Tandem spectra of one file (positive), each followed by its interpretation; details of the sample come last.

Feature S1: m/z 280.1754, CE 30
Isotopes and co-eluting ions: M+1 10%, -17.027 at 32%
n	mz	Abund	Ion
1	69.0335	4
2	83.0861	7	C6H11+
3	97.1015	20	C7H13+
4	125.0958	28	C8H13O+
5	135.0805	5	C9H11O+
6	171.1017	19	C9H15O3+
7	189.1128	31	C9H17O4+ (C3H9NO2 lost)
8	227.1279	84	C12H19O4+ (2 H2O + NH3 lost)
9	245.1383	100	C12H21O5+ (H2O + NH3 lost)
10	245.1670	5
Which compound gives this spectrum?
Ion C12H26NO6+, likely [M+NH4]+ of C12H22O6; structure open. It comes off at 572 s.

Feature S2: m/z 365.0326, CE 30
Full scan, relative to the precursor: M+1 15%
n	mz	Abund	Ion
1	84.0811	3
2	86.0970	5
3	120.0807	4
4	270.0533	2
5	285.0398	4
6	285.0759	100	C16H13O5+ (SO3 lost)
7	301.1182	3
8	301.1823	3
9	365.0324	34	C16H13O8S+ precursor
What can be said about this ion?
Ion C16H13O8S+, likely [M+H]+ of C16H12O8S; structure open. It comes off at 573 s.
Structure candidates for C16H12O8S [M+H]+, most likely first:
  6% COc1ccc(-c2coc3cc(O)ccc3c2=O)cc1OS(=O)(=O)O (in silico)
  4% COc1cc(-c2coc3cc(O)ccc3c2=O)ccc1OS(=O)(=O)O (in silico)
  3% COc1ccc(-c2coc3cc(OS(=O)(=O)O)ccc3c2=O)cc1O (in silico)
  87% other

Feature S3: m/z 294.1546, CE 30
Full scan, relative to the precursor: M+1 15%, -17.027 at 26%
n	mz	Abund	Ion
1	52.0196	4
2	69.0336	100	C4H5O+
3	86.0970	12
4	87.0445	84	C4H7O2+
5	93.0165	4
6	105.0546	31	C4H9O3+
7	155.0703	36	C8H11O3+
8	161.0856	5
9	173.0807	43	C8H13O4+
10	191.0919	35	C8H15O5+
11	208.1818	9
12	208.2030	8
13	259.1183	14	C12H19O6+ (H2O + NH3 lost)
14	268.0749	5
15	277.1287	8	C12H21O7+ (NH3 lost)
Identity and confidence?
Composition C12H24NO7+; not identified further. It comes off at 573 s.

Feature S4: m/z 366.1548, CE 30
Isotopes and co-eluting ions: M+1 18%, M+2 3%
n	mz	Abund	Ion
1	84.0814	4
2	86.0967	4
3	121.0649	32	C8H9O+
4	123.0441	79	C7H7O2+
5	149.0599	100	C9H9O2+
6	165.0547	4	C9H9O3+
7	167.0705	13	C9H11O3+
8	286.0801	5
9	290.2382	2
10	331.1180	2
What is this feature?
Composition C18H24NO7+; not identified further. It comes off at 574 s.

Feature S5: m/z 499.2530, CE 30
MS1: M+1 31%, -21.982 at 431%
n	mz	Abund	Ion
1	70.0650	2	C4H8N+
2	72.0805	1	C4H10N+
3	84.0810	2	C5H10N+
4	86.0967	2	C5H12N+
5	96.0424	1	C3H7NNaO+
6	120.0814	1	C8H10N+
7	138.0519	1
8	157.1086	1
9	165.0998	1	C7H14N2NaO+
10	188.0682	7	C9H11NNaO2+
11	192.1112	1	C8H15N3NaO+
12	209.1261	2	C9H18N2NaO2+
13	211.1051	5	C8H16N2NaO3+
14	238.9163	1
15	255.1041	1
16	255.1299	3	C7H19N4O6+
17	285.1220	1	C14H18N2NaO3+
18	301.1530	1	C15H22N2NaO3+
19	312.1684	6	C16H23N3NaO2+
20	340.1616	1
21	356.1971	1	C20H26N3O3+
22	358.1736	18	C17H25N3NaO4+
23	398.2075	1	C22H28N3O4+
24	402.2000	8	C19H29N3NaO5+ (C5H7NO lost)
25	427.2305	1	C21H32N4NaO4+ (C3H4O2 lost)
26	455.2265	12	C22H32N4NaO5+ (C2H4O lost)
27	499.2527	100	C24H36N4NaO6+ precursor
What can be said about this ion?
Ion C24H36N4NaO6+, likely [M+Na]+ of C24H36N4O6; structure open. It comes off at 575 s.
Structure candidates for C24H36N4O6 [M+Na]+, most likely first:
  10% CCC(C)C(N)C(=O)NC(C(=O)NC(Cc1ccccc1)C(=O)N1CCCC1C(=O)O)C(C)O (in silico)
  4% CCC(C)C(NC(=O)C(N)C(C)O)C(=O)NC(Cc1ccccc1)C(=O)N1CCCC1C(=O)O (in silico)
  86% other

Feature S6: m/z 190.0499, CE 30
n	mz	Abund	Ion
1	56.0247	2
2	62.9255	2
3	94.9735	2
4	144.0452	4	C9H6NO+ (CH2O2 lost)
5	157.8960	2
6	161.9683	2
7	162.0551	86	C9H8NO2+ (CO lost)
8	166.9811	4
9	190.0499	100	C10H8NO3+ precursor
What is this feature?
Ion C10H8NO3+, likely [M+H]+ of C10H7NO3; structure open. It comes off at 576 s.
Structure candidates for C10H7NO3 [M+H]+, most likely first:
  30% Kynurenic acid, O=C(O)c1cc(=O)c2ccccc2[nH]1
  6% 8-hydroxy-2-quinolinecarboxylic acid, O=C(O)c1ccc2cccc(O)c2n1
  64% other

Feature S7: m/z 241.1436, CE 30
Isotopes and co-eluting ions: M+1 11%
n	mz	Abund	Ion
1	69.0336	12	C4H5O+
2	69.0699	10	C5H9+
3	81.0704	6	C6H9+
4	83.0497	9	C5H7O+
5	83.0861	6	C6H11+
6	85.0653	6	C5H9O+
7	93.0701	9	C7H9+
8	95.0860	8	C7H11+
9	97.0649	5	C6H9O+
10	99.0804	4	C6H11O+
11	101.0598	4	C5H9O2+
12	107.0857	5	C8H11+
13	111.0804	15	C7H11O+
14	129.0546	13	C6H9O3+
15	129.0910	12	C7H13O2+
16	133.1014	4	C10H13+
17	135.1170	6	C10H15+
18	139.0753	8	C8H11O2+
19	143.0705	8	C7H11O3+ (C6H10O lost)
20	149.1324	5	C11H17+ (C2H4O4 lost)
21	157.0860	15	C8H13O3+ (C5H8O lost)
22	159.1173	6	C12H15+ (CH6O4 lost)
23	177.1274	9	C12H17O+ (CH2O2 + H2O lost)
24	185.0812	4	C9H13O4+ (C4H8 lost)
25	195.1379	18	C12H19O2+ (CH2O2 lost)
26	223.1332	10	C13H19O3+ (H2O lost)
27	223.1692	6
28	241.1435	100	C13H21O4+ precursor
What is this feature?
Ion C13H21O4+, likely [M+H]+ of C13H20O4; structure open. It comes off at 576 s.

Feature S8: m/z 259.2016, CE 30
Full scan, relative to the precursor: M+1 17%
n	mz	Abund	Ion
1	69.0334	5	C4H5O+
2	69.0697	4
3	86.0969	100	C5H12N+
4	146.1175	32	C7H16NO2+
5	259.2011	16	C13H27N2O3+ precursor
What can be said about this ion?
Ion C13H27N2O3+, likely [M+H]+ of C13H26N2O3; structure open. Class: Carboxylic acids and derivatives. It comes off at 577 s.

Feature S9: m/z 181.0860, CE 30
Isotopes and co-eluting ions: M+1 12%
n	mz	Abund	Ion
1	77.0387	1
2	91.0545	7	C7H7+ (C3H6O3 lost)
3	93.0702	13	C7H9+ (C3H4O3 lost)
4	95.0492	2	C6H7O+ (C4H6O2 lost)
5	103.0543	6	C8H7+ (C2H6O3 lost)
6	105.0443	1
7	111.9679	1
8	119.0492	2	C8H7O+ (C2H6O2 lost)
9	120.0570	1
10	121.0648	19	C8H9O+ (C2H4O2 lost)
11	121.1012	1
12	125.0596	1	C7H9O2+ (C3H4O lost)
13	131.0604	1
14	135.0801	1
15	137.0600	1	C8H9O2+ (C2H4O lost)
16	138.0677	1
17	148.0517	2
18	149.0600	10	C9H9O2+ (CH4O lost)
19	151.0391	1	C8H7O3+ (C2H6 lost)
20	157.9927	1
21	166.0627	13	C9H10O3+•
22	181.0860	100	C10H13O3+ precursor
What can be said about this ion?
Composition C10H13O3+; not identified further. It comes off at 578 s.

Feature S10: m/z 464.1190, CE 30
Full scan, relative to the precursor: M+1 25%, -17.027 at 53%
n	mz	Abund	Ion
1	70.0653	5
2	72.0807	4
3	84.0811	3
4	85.0288	3
5	86.0968	13
6	110.0713	3
7	113.0230	3
8	120.0805	4
9	129.1020	2
10	156.0768	4
11	199.1823	2
12	268.1200	2
13	271.0261	3
14	271.0601	100	C15H11O5+
15	271.0943	2
16	288.0579	7
17	447.0920	2
Identity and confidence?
Ion C21H22NO11+, likely [M+NH4]+ of C21H18O11; structure open. It comes off at 578 s.

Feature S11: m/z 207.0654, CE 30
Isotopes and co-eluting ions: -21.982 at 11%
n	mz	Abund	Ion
1	59.0047	6
2	91.0544	19	C7H7+
3	119.0492	48	C8H7O+ (C3H4O3 lost)
4	139.9823	7
5	147.0442	44	C9H7O2+ (C2H4O2 lost)
6	147.1189	7
7	155.9768	9
8	161.0961	7
9	175.0392	100	C10H7O3+ (CH4O lost)
10	183.9725	13
11	192.0420	9
12	207.0654	60	C11H11O4+ precursor
Identity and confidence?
Composition C11H11O4+; not identified further. Class: Cinnamic acids and derivatives. It comes off at 579 s.

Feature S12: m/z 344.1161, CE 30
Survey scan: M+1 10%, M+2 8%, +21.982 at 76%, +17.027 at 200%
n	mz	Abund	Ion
1	86.0972	3
2	93.0699	2
3	181.0860	100	C10H13O3+
Identity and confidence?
Composition C15H22NO6S+; not identified further. It comes off at 580 s.

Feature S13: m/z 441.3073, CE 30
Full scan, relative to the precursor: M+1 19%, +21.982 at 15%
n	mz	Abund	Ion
1	68.9431	2
2	70.0652	50	C4H8N+
3	72.0808	21	C4H10N+
4	84.0812	6	C5H10N+
5	86.0969	34	C5H12N+
6	98.9653	2
7	116.0705	14	C5H10NO2+
8	120.0803	4
9	142.1225	5	C8H16NO+
10	169.1340	3
11	183.1492	7	C10H19N2O+
12	185.1653	21	C10H21N2O+
13	187.8786	2
14	211.1438	7	C11H19N2O2+
15	213.1596	31	C11H21N2O2+
16	229.1549	100	C11H21N2O3+
17	260.8474	2
18	319.6791	2
19	326.2431	14	C17H32N3O3+
20	358.4309	2
21	441.3060	6	C22H41N4O5+ precursor
What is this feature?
Ion C22H41N4O5+, likely [M+H]+ of C22H40N4O5; structure open. Class: Polypeptides. It comes off at 581 s.

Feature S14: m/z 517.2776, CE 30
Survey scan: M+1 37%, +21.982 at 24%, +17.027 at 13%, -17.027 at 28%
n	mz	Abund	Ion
1	70.0651	30	C4H8N+
2	72.0807	15	C4H10N+
3	84.0451	7	C4H6NO+
4	84.0813	17	C5H10N+
5	86.0969	64	C5H12N+
6	87.0998	6
7	88.0393	6	C3H6NO2+
8	89.0713	32	C3H9N2O+
9	120.0809	10	C8H10N+
10	129.1027	13	C6H13N2O+
11	130.0652	10	C9H8N+
12	132.0809	10	C9H10N+
13	136.0761	7	C8H10NO+
14	144.0811	19	C10H10N+
15	159.0919	60	C10H11N2+
16	166.0499	9	C8H8NO3+
17	170.0604	10	C11H8NO+
18	172.1080	6	C7H14N3O2+
19	183.0771	21	C8H11N2O3+
20	200.1031	56	C8H14N3O3+
21	201.1224	8
22	210.7713	10
23	275.2086	6	C12H27N4O3+
24	301.1556	42	C17H21N2O3+
25	318.1815	100	C17H24N3O3+
26	386.1836	23	C19H24N5O4+
27	510.5635	6
28	517.2712	8	C25H37N6O6+ precursor
Best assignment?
Ion C25H37N6O6+, likely [M+H]+ of C25H36N6O6; structure open. Class: Polypeptides. It comes off at 581 s.
Structure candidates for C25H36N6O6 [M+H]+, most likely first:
  7% CC(C)CC(NC(=O)C(Cc1c[nH]c2ccccc12)NC(=O)C(CCC(N)=O)NC(=O)C(C)N)C(=O)O (in silico)
  4% CCC(C)C(NC(=O)C(Cc1c[nH]c2ccccc12)NC(=O)C(CCC(N)=O)NC(=O)C(C)N)C(=O)O (in silico)
  89% other

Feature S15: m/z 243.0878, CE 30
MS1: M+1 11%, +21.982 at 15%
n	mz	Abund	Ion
1	172.0870	10	C10H10N3+ (C2HNO2 lost)
2	190.0969	1
3	198.0666	1	C11H8N3O+ (CH3NO lost)
4	200.0818	4	C11H10N3O+ (HNCO lost)
5	216.0769	11	C11H10N3O2+ (HCN lost)
6	243.0877	100	C12H11N4O2+ precursor
Best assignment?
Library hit: lumichrome; C12H10N4O2; [M+H]+; [nH]1c(=O)[nH]c(=O)c2nc3cc(C)c(C)cc3nc12. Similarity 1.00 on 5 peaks. It comes off at 583 s.

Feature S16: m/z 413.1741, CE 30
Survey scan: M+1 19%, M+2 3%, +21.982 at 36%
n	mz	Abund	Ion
1	72.0444	5	C3H6NO+
2	78.0375	3
3	102.0374	4	C4H8NS+
4	107.0491	21	C7H7O+
5	114.0372	3
6	120.0477	2
7	131.0636	4
8	132.0478	6	C5H10NOS+
9	136.0758	14	C8H10NO+
10	142.0865	3
11	149.0744	22	C5H13N2OS+
12	159.0587	5	C6H11N2OS+
13	164.0707	6	C9H10NO2+
14	184.0970	2
15	206.0812	36	C11H12NO3+
16	261.1268	4
17	283.1110	100	C13H19N2O3S+
18	395.1634	39	C19H27N2O5S+ (H2O lost)
Identity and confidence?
Ion C19H29N2O6S+, likely [M+H]+ of C19H28N2O6S; structure open. Class: Carboxylic acids and derivatives. It comes off at 583 s.
Structure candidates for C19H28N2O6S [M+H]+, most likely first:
  18% CC(C)(CO)C(O)C(=O)NCCC(=O)NCCSC(=O)Cc1ccc(O)cc1 (in silico)
  82% other

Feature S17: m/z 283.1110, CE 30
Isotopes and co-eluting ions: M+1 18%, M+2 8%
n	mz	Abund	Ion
1	72.0444	12	C3H6NO+
2	78.0375	9	C2H8NS+
3	102.0373	11	C4H8NS+
4	107.0491	52	C7H7O+
5	114.0373	5	C5H8NS+
6	120.0477	5	C4H10NOS+
7	131.0639	9	C5H11N2S+
8	132.0478	11	C5H10NOS+
9	136.0758	37	C8H10NO+
10	149.0744	49	C5H13N2OS+
11	152.0709	3
12	164.0705	12	C9H10NO2+
13	206.0813	99	C11H12NO3+ (C2H7NS lost)
14	212.0740	3
15	283.1111	100	C13H19N2O3S+ precursor
What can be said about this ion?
Composition C13H19N2O3S+; not identified further. It comes off at 583 s.

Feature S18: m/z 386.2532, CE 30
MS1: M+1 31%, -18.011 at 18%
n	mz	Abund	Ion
1	70.0651	10
2	72.0808	18
3	84.0812	7
4	86.0969	29
5	109.1016	8	C8H13+
6	205.1246	8
7	209.8694	13
8	209.8893	11
9	241.1963	18	C18H25+
10	251.1805	21	C19H23+
11	255.0661	18
12	257.1941	7
13	269.1905	69	C19H25O+
14	287.2013	59	C19H27O2+ (CH9NO4 lost)
15	288.2786	8
16	297.1862	26	C20H25O2+ (H11NO4 lost)
17	305.2112	14	C19H29O3+ (CH7NO3 lost)
18	315.1953	100	C20H27O3+ (H9NO3 lost)
19	333.2056	64	C20H29O4+ (2 H2O + NH3 lost)
Annotation?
Composition C20H36NO6+; not identified further. Class: Prenol lipids. It comes off at 585 s.

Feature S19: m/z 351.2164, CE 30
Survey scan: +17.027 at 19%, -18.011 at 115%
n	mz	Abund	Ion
1	81.0703	7	C6H9+
2	84.0811	18
3	85.9035	7
4	86.0968	20
5	137.0959	9	C9H13O+
6	180.1373	10
7	241.1962	11	C18H25+
8	251.1790	29	C19H23+
9	269.1905	66	C19H25O+ (CH6O4 lost)
10	271.0589	23
11	287.2001	48	C19H27O2+ (CH2O2 + H2O lost)
12	297.1843	25	C20H25O2+ (3 H2O lost)
13	312.0403	8
14	315.1958	100	C20H27O3+ (2 H2O lost)
15	333.2074	39	C20H29O4+ (H2O lost)
Best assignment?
Precursor ion composition C20H31O5+; no structure assigned. It comes off at 585 s.

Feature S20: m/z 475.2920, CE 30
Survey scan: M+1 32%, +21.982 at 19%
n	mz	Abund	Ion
1	52.0605	8
2	70.0650	65	C4H8N+
3	72.0808	26	C4H10N+
4	84.0813	11	C5H10N+
5	86.0970	51	C5H12N+
6	110.0712	9	C5H8N3+
7	120.0807	34	C8H10N+
8	174.8536	7
9	209.2603	22
10	219.1498	10	C13H19N2O+
11	229.1549	100	C11H21N2O3+
12	263.1415	8
13	289.2522	9	C20H33O+
14	309.8479	8
Annotation?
Ion C25H39N4O5+, likely [M+H]+ of C25H38N4O5; structure open. It comes off at 585 s.
Structure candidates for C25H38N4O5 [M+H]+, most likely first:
  8% CCC(C)C(NC(=O)C1CCCN1C(=O)C(Cc1ccccc1)NC(=O)C(N)C(C)C)C(=O)O (in silico)
  7% CC(C)CC(NC(=O)C1CCCN1C(=O)C(Cc1ccccc1)NC(=O)C(N)C(C)C)C(=O)O (in silico)
  85% other

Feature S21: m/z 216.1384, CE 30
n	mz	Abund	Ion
1	110.1046	4
2	134.1046	5
3	152.1151	6
4	188.1073	5	C12H14NO+ (C2H4 lost)
5	201.1150	50	C13H15NO+•
6	210.8987	6
7	216.1386	100	C14H18NO+ precursor
Annotation?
Composition C14H18NO+; not identified further. It comes off at 585 s.

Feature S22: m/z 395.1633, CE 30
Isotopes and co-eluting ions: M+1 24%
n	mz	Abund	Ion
1	70.0650	3	C4H8N+
2	72.0444	2	C3H6NO+
3	72.0806	1	C4H10N+
4	84.0811	2	C5H10N+
5	85.0653	2	C5H9O+
6	86.0969	5	C5H12N+
7	88.0219	5	C3H6NS+
8	99.0553	4	C4H7N2O+
9	107.0492	16	C7H7O+
10	114.0371	2	C5H8NS+
11	116.0705	2	C5H10NO2+
12	120.9857	1
13	124.0758	2	C7H10NO+
14	130.0865	1	C6H12NO2+
15	132.0482	6	C5H10NOS+
16	142.0863	8	C7H12NO2+
17	159.0587	10	C6H11N2OS+
18	175.0531	2	C6H11N2O2S+
19	184.0974	4	C9H14NO3+
20	195.0474	1	C10H11O2S+
21	201.1233	2	C9H17N2O3+
22	230.1218	1	C11H20NO2S+
23	243.1159	2	C11H19N2O2S+
24	261.1270	7	C11H21N2O3S+
25	293.0984	1
26	395.1632	100	C19H27N2O5S+ precursor
Identity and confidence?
Composition C19H27N2O5S+; not identified further. It comes off at 586 s.

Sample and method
Mass spectrometer: Thermo Q Exactive Orbitrap
Run type: pooled QC
Sample metadata: material: Feces; chromatography: Reversed phase; Thermo Hypersil GOLD aQ (100 x 2.1mm,1.9um)
Study: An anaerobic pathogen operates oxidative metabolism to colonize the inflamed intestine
